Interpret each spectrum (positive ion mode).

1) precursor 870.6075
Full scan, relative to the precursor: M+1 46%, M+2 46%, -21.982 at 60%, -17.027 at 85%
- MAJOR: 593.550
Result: Fragments are those of a phosphatidylinositol. Mass fits PI 35:0, C44H85O13P, as [M+NH4]+. Only the total of carbons and double bonds is known. Retention time: 7.3 min. Energy setting: 35.
Peak formulas, by exact mass: 593.550 C38H73O4+

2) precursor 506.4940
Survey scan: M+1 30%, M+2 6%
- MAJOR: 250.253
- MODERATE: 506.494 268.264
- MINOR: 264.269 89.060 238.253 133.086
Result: Composition C33H64NO2+; not identified further. Retention time: 7.3 min. Energy setting: 35.
Peak formulas, by exact mass: 238.253 C16H32N+; 250.253 C17H32N+; 264.269 C18H34N+; 268.264 C17H34NO+; 506.494 C33H64NO2+ precursor

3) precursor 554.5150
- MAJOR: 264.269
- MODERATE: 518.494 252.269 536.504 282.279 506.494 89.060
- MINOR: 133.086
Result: Ion C34H68NO4+, likely [M+H]+ of C34H67NO4; structure open. Retention time: 7.3 min. Energy setting: 35.
Peak formulas, by exact mass: 252.269 C17H34N+; 264.269 C18H34N+; 282.279 C18H36NO+; 506.494 C33H64NO2+ (loss of CH4O2); 518.494 C34H64NO2+ (loss of 2 H2O); 536.504 C34H66NO3+ (loss of H2O)

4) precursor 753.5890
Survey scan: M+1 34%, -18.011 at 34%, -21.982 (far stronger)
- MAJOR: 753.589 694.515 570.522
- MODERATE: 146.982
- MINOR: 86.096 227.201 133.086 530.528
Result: Lipid SM 36:1;O2 (C41H83N2O6P, [M+Na]+); chains and positions are not fixed. Retention time: 7.4 min. Energy setting: 35.
Peak formulas, by exact mass: 86.096 C5H12N+; 146.982 C2H5NaO4P+; 227.201 C14H27O2+; 694.515 C38H74NNaO6P+ (loss of C3H9N); 753.589 C41H83N2NaO6P+ precursor

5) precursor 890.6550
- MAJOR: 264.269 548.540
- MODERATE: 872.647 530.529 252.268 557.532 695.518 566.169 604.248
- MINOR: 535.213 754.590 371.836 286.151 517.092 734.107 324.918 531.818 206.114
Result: Ion C48H92NO13+, likely [M+H]+ of C48H91NO13; structure open. Retention time: 7.4 min. Energy setting: 35.
Peak formulas, by exact mass: 252.268 C17H34N+; 264.269 C18H34N+; 530.529 C36H68NO+; 548.540 C36H70NO2+; 872.647 C48H90NO12+ (loss of H2O)

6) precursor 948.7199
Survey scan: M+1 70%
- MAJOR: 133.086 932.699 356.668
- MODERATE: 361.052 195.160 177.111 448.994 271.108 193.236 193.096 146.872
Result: No confident match or formula. Retention time: 7.4 min. Energy setting: 35.

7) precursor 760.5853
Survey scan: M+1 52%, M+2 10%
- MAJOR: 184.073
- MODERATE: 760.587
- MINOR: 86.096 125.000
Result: Lipid: PC 34:1 (C42H82NO8P, [M+H]+). Sum composition; the individual chains are not resolved. Retention time: 7.4 min. Energy setting: 35.
Peak formulas, by exact mass: 86.096 C5H12N+; 125.000 C2H6O4P+; 184.073 C5H15NO4P+; 760.587 C42H83NO8P+ precursor

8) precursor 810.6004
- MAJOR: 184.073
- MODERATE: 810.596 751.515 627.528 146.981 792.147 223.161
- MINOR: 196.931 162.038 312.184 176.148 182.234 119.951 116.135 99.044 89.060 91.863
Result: Lipid PC 38:4 (C46H84NO8P, [M+H]+); chains and positions are not fixed. Retention time: 7.4 min. Energy setting: 35.
Peak formulas, by exact mass: 99.044 C5H7O2+; 184.073 C5H15NO4P+; 810.596 C46H85NO8P+ precursor

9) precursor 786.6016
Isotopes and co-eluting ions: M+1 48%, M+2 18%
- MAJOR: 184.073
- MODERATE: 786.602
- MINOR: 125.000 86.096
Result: Composition C44H85NO8P+; not identified further. Retention time: 7.4 min. Energy setting: 35.
Peak formulas, by exact mass: 86.096 C5H12N+; 125.000 C2H6O4P+; 184.073 C5H15NO4P+; 786.602 C44H85NO8P+ precursor

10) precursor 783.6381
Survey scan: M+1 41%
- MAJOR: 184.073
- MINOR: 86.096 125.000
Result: sphingomyelin; SM 40:3;O2; C45H87N2O6P; [M+H]+. Sum composition; the individual chains are not resolved. Retention time: 7.5 min. Energy setting: 35.
Peak formulas, by exact mass: 86.096 C5H12N+; 125.000 C2H6O4P+; 184.073 C5H15NO4P+

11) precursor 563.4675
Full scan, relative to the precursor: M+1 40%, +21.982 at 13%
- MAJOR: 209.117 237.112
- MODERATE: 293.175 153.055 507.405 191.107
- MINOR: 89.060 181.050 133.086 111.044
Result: Composition C35H63O5+; not identified further. Retention time: 7.6 min. Energy setting: 35.
Peak formulas, by exact mass: 111.044 C6H7O2+; 153.055 C8H9O3+; 181.050 C9H9O4+; 191.107 C12H15O2+; 209.117 C12H17O3+; 237.112 C13H17O4+; 293.175 C17H25O4+; 507.405 C31H55O5+ (loss of C4H8)

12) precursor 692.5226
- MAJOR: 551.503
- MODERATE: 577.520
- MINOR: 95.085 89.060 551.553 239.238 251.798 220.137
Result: Level 3: PE 32:0 | C37H74NO8P | [M+H]+. Only the total of carbons and double bonds is known. Retention time: 7.6 min. Energy setting: 35.
Peak formulas, by exact mass: 95.085 C7H11+; 551.503 C35H67O4+

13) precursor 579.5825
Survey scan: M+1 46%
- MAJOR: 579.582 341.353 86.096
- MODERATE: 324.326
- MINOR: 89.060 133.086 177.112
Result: Ion C37H75N2O2+, likely [M+H]+ of C37H74N2O2; structure open. Class: Fatty Acyls. Retention time: 7.7 min. Energy setting: 35.
Possible structures for C37H74N2O2 [M+H]+ (probability): CCCCCCCCCCCCCCCC(=O)NCCCCCNC(=O)CCCCCCCCCCCCCCC (in silico): 0.19; none of these: 0.81
Peak formulas, by exact mass: 86.096 C5H12N+; 324.326 C21H42NO+; 341.353 C21H45N2O+; 579.582 C37H75N2O2+ precursor

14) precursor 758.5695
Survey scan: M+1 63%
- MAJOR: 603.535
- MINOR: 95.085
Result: Composition C42H81NO8P+; not identified further. Class: Glycerophospholipids. Retention time: 7.7 min. Energy setting: 35.
Peak formulas, by exact mass: 95.085 C7H11+; 603.535 C39H71O4+

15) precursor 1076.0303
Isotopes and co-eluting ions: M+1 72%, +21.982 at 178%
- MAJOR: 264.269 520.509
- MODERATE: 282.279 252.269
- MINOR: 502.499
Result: Composition C68H135N2O6+; not identified further. Retention time: 7.7 min. Energy setting: 35.
Peak formulas, by exact mass: 252.269 C17H34N+; 264.269 C18H34N+; 282.279 C18H36NO+; 502.499 C34H64NO+

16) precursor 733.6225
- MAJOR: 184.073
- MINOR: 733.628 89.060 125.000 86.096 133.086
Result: Ion C41H86N2O6P+, likely [M+H]+ of C41H85N2O6P; structure open. Retention time: 7.8 min. Energy setting: 35.
Peak formulas, by exact mass: 86.096 C5H12N+; 125.000 C2H6O4P+; 184.073 C5H15NO4P+; 733.628 C41H86N2O6P+ precursor

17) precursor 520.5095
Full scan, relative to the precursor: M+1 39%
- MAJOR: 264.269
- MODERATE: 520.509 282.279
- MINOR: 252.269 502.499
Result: Composition C34H66NO2+; not identified further. Retention time: 7.8 min. Energy setting: 35.
Peak formulas, by exact mass: 252.269 C17H34N+; 264.269 C18H34N+; 282.279 C18H36NO+; 502.499 C34H64NO+ (loss of H2O); 520.509 C34H66NO2+ precursor

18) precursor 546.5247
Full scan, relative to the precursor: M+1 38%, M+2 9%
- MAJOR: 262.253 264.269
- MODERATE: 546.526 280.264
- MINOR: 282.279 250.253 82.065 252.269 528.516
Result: Composition C36H68NO2+; not identified further. Retention time: 7.8 min. Energy setting: 35.
Peak formulas, by exact mass: 82.065 C5H8N+; 250.253 C17H32N+; 252.269 C17H34N+; 262.253 C18H32N+; 264.269 C18H34N+; 280.264 C18H34NO+; 282.279 C18H36NO+; 546.526 C36H68NO2+ precursor

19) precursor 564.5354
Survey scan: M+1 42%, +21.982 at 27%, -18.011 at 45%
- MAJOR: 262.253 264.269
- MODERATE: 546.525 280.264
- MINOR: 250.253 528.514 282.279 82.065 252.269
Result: Fragments are those of a ceramide. Mass fits Cer 36:2;O2, C36H69NO3, as [M+H]+. Sum composition; the individual chains are not resolved. Retention time: 7.9 min. Energy setting: 35.
Peak formulas, by exact mass: 82.065 C5H8N+; 250.253 C17H32N+; 252.269 C17H34N+; 262.253 C18H32N+; 264.269 C18H34N+; 280.264 C18H34NO+; 282.279 C18H36NO+; 528.514 C36H66NO+ (loss of 2 H2O); 546.525 C36H68NO2+ (loss of H2O)

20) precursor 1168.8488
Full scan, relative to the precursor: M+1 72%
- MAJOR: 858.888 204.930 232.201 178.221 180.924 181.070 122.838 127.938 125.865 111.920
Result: Unassigned. Retention time: 7.9 min. Energy setting: 35.

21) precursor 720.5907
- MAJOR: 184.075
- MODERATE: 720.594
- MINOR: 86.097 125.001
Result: ether phosphatidylcholine; PC O-32:0; C40H82NO7P; [M+H]+. Retention time: 7.9 min. Energy setting: 35.
Peak formulas, by exact mass: 86.097 C5H12N+; 125.001 C2H6O4P+; 184.075 C12H10NO+; 720.594 C40H83NO7P+ precursor

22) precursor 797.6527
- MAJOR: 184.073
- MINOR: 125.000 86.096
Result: Composition C46H90N2O6P+; not identified further. Retention time: 8.0 min. Energy setting: 35.
Peak formulas, by exact mass: 86.096 C5H12N+; 125.000 C2H6O4P+; 184.073 C5H15NO4P+

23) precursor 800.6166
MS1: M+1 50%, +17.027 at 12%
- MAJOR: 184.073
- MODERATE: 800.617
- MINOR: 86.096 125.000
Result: Ion C45H87NO8P+, likely [M+H]+ of C45H86NO8P; structure open. Retention time: 8.0 min. Energy setting: 35.
Peak formulas, by exact mass: 86.096 C5H12N+; 125.000 C2H6O4P+; 184.073 C5H15NO4P+; 800.617 C45H87NO8P+ precursor

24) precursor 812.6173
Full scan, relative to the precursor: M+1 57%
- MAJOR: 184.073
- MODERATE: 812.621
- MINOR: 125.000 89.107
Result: [M+H]+ of PC 38:3, C46H86NO8P (rule-based lipid annotation). Retention time: 8.1 min. Energy setting: 35.
Peak formulas, by exact mass: 125.000 C2H6O4P+; 184.073 C5H15NO4P+; 812.621 C46H87NO8P+ precursor

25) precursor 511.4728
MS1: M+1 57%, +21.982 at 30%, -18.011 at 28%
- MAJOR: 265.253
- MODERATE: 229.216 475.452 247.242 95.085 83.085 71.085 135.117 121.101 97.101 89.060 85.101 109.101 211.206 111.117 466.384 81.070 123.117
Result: Composition C32H63O4+; not identified further. Class: Fatty Acyls. Retention time: 8.1 min. Energy setting: 35.
Peak formulas, by exact mass: 71.085 C5H11+; 81.070 C6H9+; 83.085 C6H11+; 85.101 C6H13+; 95.085 C7H11+; 97.101 C7H13+; 109.101 C8H13+; 111.117 C8H15+; 121.101 C9H13+; 123.117 C9H15+; 135.117 C10H15+; 211.206 C14H27O+; 229.216 C14H29O2+; 247.242 C18H31+; 265.253 C18H33O+; 475.452 C32H59O2+ (loss of 2 H2O)

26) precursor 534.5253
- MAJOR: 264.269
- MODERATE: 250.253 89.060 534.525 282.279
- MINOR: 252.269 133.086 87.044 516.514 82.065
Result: Composition C35H68NO2+; not identified further. Retention time: 8.2 min. Energy setting: 35.
Peak formulas, by exact mass: 82.065 C5H8N+; 87.044 C4H7O2+; 250.253 C17H32N+; 252.269 C17H34N+; 264.269 C18H34N+; 282.279 C18H36NO+; 516.514 C35H66NO+ (loss of H2O); 534.525 C35H68NO2+ precursor

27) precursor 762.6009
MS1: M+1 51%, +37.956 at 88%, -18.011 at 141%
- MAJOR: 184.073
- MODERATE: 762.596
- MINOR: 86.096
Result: Fragments are those of a phosphatidylcholine. Mass fits PC 34:0, C42H84NO8P, as [M+H]+. Retention time: 8.2 min. Energy setting: 35.
Peak formulas, by exact mass: 86.096 C5H12N+; 184.073 C5H15NO4P+; 762.596 C42H85NO8P+ precursor

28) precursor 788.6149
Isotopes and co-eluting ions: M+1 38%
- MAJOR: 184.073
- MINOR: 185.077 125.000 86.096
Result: phosphatidylcholine; PC 36:1; C44H86NO8P; [M+H]+. Sum composition; the individual chains are not resolved. Retention time: 8.3 min. Energy setting: 35.
Peak formulas, by exact mass: 86.096 C5H12N+; 125.000 C2H6O4P+; 184.073 C5H15NO4P+

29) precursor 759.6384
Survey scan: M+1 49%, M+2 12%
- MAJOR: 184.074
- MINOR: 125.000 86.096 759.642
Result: Ion C43H88N2O6P+, likely [M+H]+ of C43H87N2O6P; structure open. Retention time: 8.3 min. Energy setting: 35.
Peak formulas, by exact mass: 86.096 C5H12N+; 125.000 C2H6O4P+; 184.074 C5H15NO4P+; 759.642 C43H88N2O6P+ precursor

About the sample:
Organism: Homo sapiens
Instrument: Obitrap ID-X Tribrid
Study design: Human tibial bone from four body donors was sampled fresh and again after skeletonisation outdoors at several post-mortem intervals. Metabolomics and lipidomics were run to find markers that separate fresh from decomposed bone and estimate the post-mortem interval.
Material: tibial bone
Time: 834 days post-mortem
Clinical group: deceased body donor
Method: reversed-phase C18, positive ESI, lipidomics
Decomposition stage: Skeletonised
Data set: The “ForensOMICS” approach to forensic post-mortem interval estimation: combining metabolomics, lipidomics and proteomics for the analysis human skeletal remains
